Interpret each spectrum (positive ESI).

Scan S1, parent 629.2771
MZ 629.277 relInt 100 annotation C28H46NaO14+ precursor
MZ 336.133 relInt 12
MZ 155.070 relInt 7
MZ 103.076 relInt 3 annotation C5H11O2+
MZ 173.081 relInt 3
MZ 111.044 relInt 2 annotation C6H7O2+
MZ 217.110 relInt 2
MZ 89.061 relInt 2
MZ 219.076 relInt 1
MZ 133.086 relInt 1
Interpretation: Ion C28H46NaO14+, likely [M+Na]+ of C28H46O14; structure open. This ion alone may not settle the call. Eluted at 319 s.

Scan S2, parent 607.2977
MZ 155.070 relInt 100
MZ 187.096 relInt 60 annotation C9H15O4+
MZ 111.044 relInt 43 annotation C6H7O2+
MZ 173.081 relInt 41
MZ 217.107 relInt 30
MZ 129.055 relInt 23 annotation C6H9O3+
MZ 589.285 relInt 18 annotation C28H45O13+ loss of H2O
MZ 115.076 relInt 17 annotation C6H11O2+
MZ 161.081 relInt 15 annotation C7H13O4+
MZ 156.074 relInt 14
Interpretation: Ion C28H47O14+, likely [M+H]+ of C28H46O14; structure open. Eluted at 319 s.
Structure candidates for C28H46O14 [M+H]+, most likely first: COC(=O)CCCCC(=O)OCCOCCOC(=O)CCCCC(=O)OCCOCCOC(=O)CCCCC(=O)OC (in silico): 0.12; none of these: 0.88

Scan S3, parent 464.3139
MZ 292.299 relInt 100 annotation C20H38N+
MZ 310.310 relInt 65 annotation C20H40NO+
MZ 464.313 relInt 46 annotation C23H47NO6P+ precursor
MZ 446.302 relInt 32 annotation C23H45NO5P+ loss of H2O
MZ 293.303 relInt 30
MZ 311.313 relInt 17
MZ 447.303 relInt 11
MZ 103.076 relInt 10
MZ 84.081 relInt 9 annotation C5H10N+
MZ 390.276 relInt 9 annotation C20H41NO4P+ loss of C3H6O2
Interpretation: C23H46NO6P, [M+H]+: LPE O-18:2 or an isomer (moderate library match). Eluted at 381 s.

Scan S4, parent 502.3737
MZ 89.060 relInt 100
MZ 133.086 relInt 72
MZ 121.065 relInt 55 annotation C8H9O+
MZ 359.206 relInt 46 annotation C18H31O7+
MZ 165.091 relInt 42 annotation C10H13O2+
MZ 291.231 relInt 35
MZ 85.102 relInt 25 annotation C6H13+
MZ 247.205 relInt 25 annotation C17H27O+
MZ 485.347 relInt 21 annotation C27H49O7+ loss of NH3
MZ 177.112 relInt 21
Interpretation: Ion formula C27H52NO7+; adduct and structure open. Eluted at 402 s.

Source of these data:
Organism or sample type: Homo sapiens
Acquired on: Q Exactive
Study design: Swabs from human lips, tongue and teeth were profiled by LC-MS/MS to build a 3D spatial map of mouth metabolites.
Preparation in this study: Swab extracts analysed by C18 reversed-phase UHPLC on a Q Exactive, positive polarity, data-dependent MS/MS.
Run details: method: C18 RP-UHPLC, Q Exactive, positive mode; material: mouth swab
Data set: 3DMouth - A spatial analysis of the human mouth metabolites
